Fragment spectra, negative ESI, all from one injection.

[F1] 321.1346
  123.045/1%
  124.017/4% [C6H4O3-•]
  133.066/1%
  137.061/1%
  149.061/2% [C9H9O2-]
  151.040/7% [C8H7O3-]
  159.045/1%
  164.048/1%
  165.056/10% [C9H9O3-]
  177.056/16% [C10H9O3-]
  178.061/1%
  191.071/1%
  203.071/1% [C12H11O3-]
  218.094/1%
  219.103/25% [C13H15O3-]
  220.106/1%
  263.093/1% [C14H15O5- loss of C3H6O]
  277.145/10% [C16H21O4- loss of CO2]
  278.148/1%
  321.134/100% [C17H21O6- precursor]
Interpretation: Ion C17H21O6-, likely [M-H]- of C17H22O6; structure open. Energy setting: 27.5.

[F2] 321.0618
  69.028/5%
  111.046/3%
  119.050/3%
  135.046/3%
  145.030/6% [C9H5O2-]
  162.032/9%
  163.040/38% [C9H7O3-]
  165.092/2%
  189.020/6%
  190.027/3%
  205.087/6% [C12H13O3-]
  209.082/9%
  215.071/9% [C13H11O3-]
  233.082/100% [C13H13O4- loss of C2O4]
  234.085/6%
  277.072/53% [C14H13O6- loss of CO2]
  277.142/5%
  278.075/4%
  321.062/5% [C15H13O8- precursor]
Interpretation: Ion C15H13O8-, likely [M-H]- of C15H14O8; structure open. Energy setting: 27.5.

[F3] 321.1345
  123.045/1%
  124.017/5% [C6H4O3-•]
  133.066/1%
  137.061/1%
  138.032/1%
  149.060/1% [C9H9O2-]
  151.040/7% [C8H7O3-]
  165.056/11% [C9H9O3-]
  168.006/1%
  177.056/14% [C10H9O3-]
  191.071/1%
  203.072/1%
  218.095/1%
  219.103/26% [C13H15O3-]
  220.106/1%
  259.134/1%
  263.093/2% [C14H15O5- loss of C3H6O]
  277.145/10% [C16H21O4- loss of CO2]
  278.148/1%
  321.134/100% [C17H21O6- precursor]
Interpretation: Ion C17H21O6-, likely [M-H]- of C17H22O6; structure open. Energy setting: 27.5.

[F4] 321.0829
  57.034/8% [C3H5O-]
  59.014/9% [C2H3O2-]
  69.034/7% [C4H5O-]
  71.014/24% [C3H3O2-]
  72.993/5% [C2HO3-]
  73.029/8% [C3H5O2-]
  78.959/7%
  85.030/37% [C4H5O2-]
  87.009/100% [C3H3O3-]
  88.988/4% [C2HO4-]
  97.030/17% [C5H5O2-]
  99.009/6% [C4H3O3-]
  103.040/8% [C4H7O3-]
  103.920/4%
  111.009/10% [C5H3O3-]
  113.025/10% [C5H5O3-]
  113.996/6%
  115.004/12% [C4H3O4-]
  125.025/8% [C6H5O3-]
  133.015/6% [C4H5O5-]
  157.014/7% [C6H5O5-]
  159.011/5%
  164.895/33%
  175.025/28% [C6H7O6-]
  191.020/5% [C6H7O7-]
  217.036/15% [C8H9O7-]
  261.062/5% [C10H13O8- loss of C2H4O2]
  321.087/8%
Interpretation: Ion C12H17O10-, likely [M-H]- of C12H18O10; structure open. Energy setting: 27.5.
Ranked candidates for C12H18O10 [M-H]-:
  Lepidimoic acid, CC1OC(O)C(OC2OC(C(=O)O)=CC(O)C2O)C(O)C1O 18%
  CC(O)C(O)C(O)C(C=O)OC1OC(C(=O)O)=CC(O)C1O 6%
  CC(O)C1OC(O)C(OC2OC(C(=O)O)=CC(O)C2O)C1O 6%
  O=C1OC(C(O)CO)C(O)=C1OC1OC(CO)C(O)CC1O 3%
  other 67%

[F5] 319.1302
  59.014/7% [C2H3O2-]
  94.066/5% [C6H8N-]
  95.050/7% [C6H7O-]
  96.046/3%
  110.061/18% [C6H8NO-]
  121.053/4%
  122.061/44% [C7H8NO-]
  134.061/7% [C8H8NO-]
  136.077/12% [C8H10NO-]
  137.049/4%
  138.056/3%
  139.040/4%
  164.035/6% [C8H6NO3-]
  166.051/13% [C8H8NO3-]
  167.035/11% [C8H7O4-]
  167.059/5%
  178.051/5% [C9H8NO3-]
  179.059/30% [C9H9NO3-•]
  180.067/4% [C9H10NO3-]
  199.049/6%
  211.049/37% [C9H9NO5-•]
  245.130/18% [C14H17N2O2- loss of C2H2O3]
  257.129/10% [C15H17N2O2- loss of CH2O3]
  259.109/3%
  289.119/29% [C15H17N2O4- loss of CH2O]
  301.120/98% [C16H17N2O4- loss of H2O]
  302.123/7%
  319.130/100% [C16H19N2O5- precursor]
Interpretation: Ion C16H19N2O5-, likely [M-H]- of C16H20N2O5; structure open. Energy setting: 27.5.
Ranked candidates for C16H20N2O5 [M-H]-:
  Cc1ncc(CO)c(Cc2nc(C)c(O)c(CO)c2CO)c1O 38%
  CC1=C(O)C(C=O)C(CO)=CN1Cc1cnc(C)c(O)c1CO 8%
  CC1=C(O)C(=CO)C(CO)=CN1Cc1cnc(C)c(O)c1CO 6%
  Cc1ncc(CO)c(CO)c1Oc1c(C)ncc(CO)c1CO 6%
  other 42%

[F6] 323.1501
  59.014/4%
  81.035/7% [C5H5O-]
  83.014/2%
  83.050/2%
  85.030/7% [C4H5O2-]
  109.030/4%
  111.009/9% [C5H3O3-]
  123.045/3%
  123.082/9% [C8H11O-]
  125.061/100% [C7H9O2-]
  126.064/4%
  127.077/2%
  150.032/4%
  153.092/5% [C9H13O2-]
  169.087/4%
  179.072/3%
  193.087/34% [C11H13O3-]
  197.082/3%
  220.074/2%
  223.061/2%
  237.077/4%
  261.150/6% [C16H21O3- loss of CH2O3]
  263.129/17% [C15H19O4- loss of C2H4O2]
  279.159/3%
  281.139/6% [C15H21O5- loss of C2H2O]
  323.150/62% [C17H23O6- precursor]
Interpretation: Ion formula C17H23O6-; adduct and structure open. Energy setting: 27.5.

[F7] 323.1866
  57.035/19% [C3H5O-]
  59.014/30% [C2H3O2-]
  71.050/12% [C4H7O-]
  83.014/23% [C4H3O2-]
  83.050/15% [C5H7O-]
  85.030/10% [C4H5O2-]
  95.050/32% [C6H7O-]
  97.030/10% [C5H5O2-]
  97.066/11% [C6H9O-]
  123.082/17% [C8H11O-]
  125.097/34% [C8H13O-]
  133.870/9%
  135.082/20% [C9H11O-]
  149.097/10% [C10H13O-]
  163.112/13% [C11H15O-]
  185.118/24% [C10H17O3-]
  207.102/10%
  209.118/97% [C12H17O3-]
  217.124/12% [C14H17O2-]
  219.175/15% [C15H23O-]
  254.284/10%
  258.236/11%
  265.144/32% [C15H21O4- loss of C3H6O]
  287.167/16%
  293.083/28%
  305.175/31% [C18H25O4- loss of H2O]
  308.106/29%
  323.186/100% [C18H27O5- precursor]
Interpretation: Ion formula C18H27O5-; adduct and structure open. Energy setting: 27.5.

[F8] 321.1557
  55.019/3% [C3H3O-]
  59.014/49% [C2H3O2-]
  69.049/2%
  69.053/3%
  71.014/25% [C3H3O2-]
  73.029/3% [C3H5O2-]
  83.014/3% [C4H3O2-]
  85.030/8% [C4H5O2-]
  89.024/27% [C3H5O3-]
  95.014/3% [C5H3O2-]
  101.024/17% [C4H5O3-]
  111.009/8% [C5H3O3-]
  113.025/11% [C5H5O3-]
  113.097/2% [C7H13O-]
  119.035/9% [C4H7O4-]
  125.025/5% [C6H5O3-]
  139.004/30%
  141.092/12% [C8H13O2-]
  159.103/16% [C8H15O3-]
  160.041/3%
  206.058/3%
  221.082/2% [C12H13O4-]
  221.118/8% [C13H17O3-]
  229.051/5%
  244.074/11%
  259.098/8%
  277.108/7%
  321.156/100% [C14H25O8- precursor]
Interpretation: Ion C14H25O8-, likely [M-H]- of C14H26O8; structure open. Energy setting: 27.5.

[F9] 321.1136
  69.058/4%
  69.062/5%
  93.035/2%
  185.061/2%
  207.082/14% [C15H11O-]
  212.048/2%
  213.055/2%
  219.081/3%
  221.060/2%
  235.077/12% [C16H11O2- loss of C4H6O2]
  263.044/2%
  263.071/47% [C17H11O3- loss of C3H6O]
  274.064/6%
  277.199/4%
  290.059/4%
  291.067/100% [C18H11O4- loss of C2H6]
  292.071/9%
  306.090/32% [C19H14O4-•]
  307.092/2%
  321.113/70% [C20H17O4- precursor]
Interpretation: Ion C20H17O4-, likely [M-H]- of C20H18O4; structure open. Energy setting: 27.5.
Ranked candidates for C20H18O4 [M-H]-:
  3-(4-hydroxyphenyl)-2,5-dimethoxy-6-phenylphenol, COc1cc(-c2ccc(O)cc2)c(OC)c(O)c1-c1ccccc1 19%
  4''-Deoxyterphenyllin, COc1cc(-c2ccccc2)c(OC)c(O)c1-c1ccc(O)cc1 11%
  4-[4-(4-hydroxyphenyl)-2,5-dimethoxyphenyl]phenol, COc1cc(-c2ccc(O)cc2)c(OC)cc1-c1ccc(O)cc1 6%
  4-[4-(4-hydroxyphenyl)-2,3-dimethoxyphenyl]phenol, COc1c(-c2ccc(O)cc2)ccc(-c2ccc(O)cc2)c1OC 5%
  other 59%

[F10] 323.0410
  59.014/4%
  71.014/2%
  124.017/2%
  133.030/10% [C8H5O2-]
  147.045/4%
  161.025/100% [C9H5O3-]
  162.027/4%
  175.040/8% [C10H7O3-]
  176.048/21% [C10H8O3-•]
  177.020/7% [C9H5O4-]
  191.035/14% [C10H7O4-]
  191.071/8% [C11H11O3-]
  192.043/9%
  192.978/4%
  205.014/80%
  206.018/3%
  207.066/17% [C11H11O4-]
  208.002/3%
  219.030/21% [C11H7O5-]
  220.038/50% [C11H8O5-•]
  221.041/3%
  223.025/8% [C10H7O6-]
  230.994/2%
  235.061/81% [C12H11O5- loss of C2O4]
  236.065/3%
  279.051/6% [C13H11O7- loss of CO2]
  323.041/31% [C14H11O9- precursor]
Interpretation: Ion C14H11O9-, likely [M-H]- of C14H12O9; structure open. Energy setting: 27.5.

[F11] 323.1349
  59.014/100% [C2H3O2-]
  71.014/17% [C3H3O2-]
  85.030/3%
  89.024/25% [C3H5O3-]
  101.025/10% [C4H5O3-]
  113.025/8% [C5H5O3-]
  119.035/12% [C4H7O4-]
  143.071/4%
  179.057/5% [C6H11O6-]
  323.135/45% [C13H23O9- precursor]
Interpretation: Ion formula C13H23O9-; adduct and structure open. Energy setting: 27.5.

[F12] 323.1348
  58.006/4%
  59.014/100% [C2H3O2-]
  71.014/41% [C3H3O2-]
  72.993/3%
  85.030/9% [C4H5O2-]
  89.024/55% [C3H5O3-]
  95.014/3%
  101.024/30% [C4H5O3-]
  113.025/19% [C5H5O3-]
  119.035/26% [C4H7O4-]
  131.035/2%
  149.045/2%
  179.056/4%
  323.135/74% [C13H23O9- precursor]
Interpretation: Ion formula C13H23O9-; adduct and structure open. Energy setting: 27.5.

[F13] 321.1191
  55.019/5% [C3H3O-]
  57.034/3%
  59.014/81% [C2H3O2-]
  71.014/72% [C3H3O2-]
  72.993/4% [C2HO3-]
  73.030/14% [C3H5O2-]
  83.014/5% [C4H3O2-]
  85.030/24% [C4H5O2-]
  87.009/9% [C3H3O3-]
  87.045/6% [C4H7O2-]
  89.024/32% [C3H5O3-]
  95.014/5% [C5H3O2-]
  96.960/8%
  97.066/19% [C6H9O-]
  99.009/6% [C4H3O3-]
  99.045/4% [C5H7O2-]
  101.024/39% [C4H5O3-]
  113.025/26% [C5H5O3-]
  115.040/3% [C5H7O3-]
  119.035/13% [C4H7O4-]
  141.056/7% [C7H9O3-]
  159.030/3%
  159.066/20% [C7H11O4-]
  161.046/16% [C6H9O5-]
  241.108/8% [C12H17O5- loss of CH4O4]
  249.098/3% [C10H17O7- loss of C3H4O2]
  303.108/5%
  321.119/100% [C13H21O9- precursor]
Interpretation: Ion C13H21O9-, likely [M-H]- of C13H22O9; structure open. Energy setting: 27.5.

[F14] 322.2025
  58.030/3%
  128.108/7% [C7H14NO-]
  130.087/100% [C6H12NO2-]
  322.202/28% [C18H28NO4- precursor]
Interpretation: Ion C18H28NO4-, likely [M-H]- of C18H29NO4; structure open. Energy setting: 27.5.
Ranked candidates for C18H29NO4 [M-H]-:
  JA-L-Ile, CCC=CCC1C(=O)CCC1CC(=O)NC(C(=O)O)C(C)CC 30%
  CCC=CCC1C(=O)CCC1CC(=O)NC(CC(C)C)C(=O)O 13%
  other 57%

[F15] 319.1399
  55.019/2% [C3H3O-]
  57.034/2% [C3H5O-]
  58.006/2%
  59.014/85% [C2H3O2-]
  71.014/44% [C3H3O2-]
  72.993/4% [C2HO3-]
  73.029/4% [C3H5O2-]
  83.014/3% [C4H3O2-]
  85.030/13% [C4H5O2-]
  87.009/4% [C3H3O3-]
  89.025/43% [C3H5O3-]
  95.014/4% [C5H3O2-]
  101.024/29% [C4H5O3-]
  113.025/17% [C5H5O3-]
  119.035/18% [C4H7O4-]
  125.024/9%
  137.025/2%
  139.077/21% [C8H11O2-]
  143.035/12% [C6H7O4-]
  157.087/5% [C8H13O3-]
  161.024/2%
  161.046/2% [C6H9O5-]
  164.011/2%
  165.019/4%
  197.045/2%
  319.140/100% [C14H23O8- precursor]
Interpretation: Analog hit: Hydroxytyrosol 1-O-glucoside | OCC1OC(OCCc2ccc(O)c(O)c2)C(O)C(O)C1O | [M-H]- | delta +4.0313 | +H4. Likely C14H24O8, observed as [M-H]-. Likely change: four more hydrogens. The formula is firmer than the structure. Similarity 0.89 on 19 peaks. Energy setting: 27.5.

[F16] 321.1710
  57.035/4%
  85.030/100% [C4H5O2-]
  181.087/9% [C10H13O3-]
  235.134/7% [C14H19O3- loss of C4H6O2]
  321.171/24% [C18H25O5- precursor]
Interpretation: Ion C18H25O5-, likely [M-H]- of C18H26O5; structure open. Energy setting: 27.5.

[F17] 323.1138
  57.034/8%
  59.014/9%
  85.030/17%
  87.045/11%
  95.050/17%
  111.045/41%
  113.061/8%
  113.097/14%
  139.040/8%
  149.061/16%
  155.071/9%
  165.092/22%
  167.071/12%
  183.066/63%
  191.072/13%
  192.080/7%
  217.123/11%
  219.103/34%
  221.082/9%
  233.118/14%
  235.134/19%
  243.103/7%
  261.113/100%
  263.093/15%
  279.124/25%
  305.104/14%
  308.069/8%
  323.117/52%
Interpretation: No confident match or formula. Energy setting: 27.5.

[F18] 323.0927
  71.050/5% [C4H7O-]
  95.050/2% [C6H7O-]
  134.038/2%
  145.029/3% [C9H5O2-]
  151.076/2%
  158.037/4% [C10H6O2-•]
  161.025/4% [C9H5O3-]
  171.103/4%
  173.024/2%
  174.033/2%
  186.032/10% [C11H6O3-•]
  187.040/3% [C11H7O3-]
  200.048/3% [C12H8O3-•]
  237.056/4% [C15H9O3- loss of C4H6O2]
  251.072/3% [C16H11O3- loss of C3H4O2]
  265.051/5% [C16H9O4- loss of C3H6O]
  279.066/4% [C17H11O4- loss of C2H4O]
  280.073/2%
  287.166/4%
  289.051/2%
  290.059/3% [C18H10O4-•]
  291.066/6% [C18H11O4- loss of CH4O]
  293.046/13% [C17H9O5- loss of C2H6]
  305.175/3%
  307.061/17% [C18H11O5- loss of CH4]
  308.069/31% [C18H12O5-•]
  309.071/3%
  323.092/100% [C19H15O5- precursor]
Interpretation: Ion C19H15O5-, likely [M-H]- of C19H16O5; structure open. Energy setting: 27.5.

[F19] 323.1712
  55.019/4% [C3H3O-]
  57.034/5% [C3H5O-]
  58.006/3%
  59.014/100% [C2H3O2-]
  71.014/89% [C3H3O2-]
  72.993/4% [C2HO3-]
  73.030/22% [C3H5O2-]
  74.991/3%
  83.014/10% [C4H3O2-]
  85.030/30% [C4H5O2-]
  87.009/5% [C3H3O3-]
  89.024/63% [C3H5O3-]
  95.014/6% [C5H3O2-]
  96.960/5%
  99.009/9% [C4H3O3-]
  101.024/66% [C4H5O3-]
  113.025/39% [C5H5O3-]
  114.019/2%
  119.035/25% [C4H7O4-]
  131.035/3%
  143.035/5% [C6H7O4-]
  149.046/2%
  159.030/7% [C6H7O5-]
  161.046/32% [C6H9O5-]
  161.119/8% [C8H17O3-]
  179.055/6%
  323.171/44% [C14H27O8- precursor]
Interpretation: Ion formula C14H27O8-; adduct and structure open. Energy setting: 27.5.

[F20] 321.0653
  59.014/68% [C2H3O2-]
  79.958/2%
  93.035/6% [C6H5O-]
  96.960/64% [HO4S-]
  109.030/3%
  119.050/19% [C8H7O-]
  121.066/2%
  125.025/9% [C6H5O3-]
  137.024/10% [C7H5O3-]
  145.066/3%
  151.077/4% [C9H11O2-]
  161.097/2%
  163.077/4% [C10H11O2-]
  167.035/2%
  169.014/6% [C7H5O5-]
  177.018/2%
  179.108/2%
  241.108/42% [C12H17O5- loss of SO3]
  242.112/2%
  321.065/100% [C12H17O8S- precursor]
Interpretation: Ion C12H17O8S-, likely [M-H]- of C12H18O8S; structure open. Energy setting: 27.5.

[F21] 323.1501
  87.009/100% [C3H3O3-]
  113.097/7% [C7H13O-]
  181.087/61% [C10H13O3-]
  182.090/3%
  323.150/9% [C17H23O6- precursor]
Interpretation: Ion C17H23O6-, likely [M-H]- of C17H24O6; structure open. Energy setting: 27.5.

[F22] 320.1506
  59.014/2%
  134.098/42% [C9H12N-]
  190.124/100% [C12H16NO-]
  191.127/5%
  223.061/3%
  224.069/4%
  232.171/3%
  276.161/20% [C16H22NO3- loss of CO2]
  302.140/4%
  320.151/11% [C17H22NO5- precursor]
Interpretation: Ion C17H22NO5-, likely [M-H]- of C17H23NO5; structure open. Class: Carboxylic acids and derivatives. Energy setting: 27.5.

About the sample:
Study organism: Callistemon rigidus
Acquired on: Q Exactive
Project: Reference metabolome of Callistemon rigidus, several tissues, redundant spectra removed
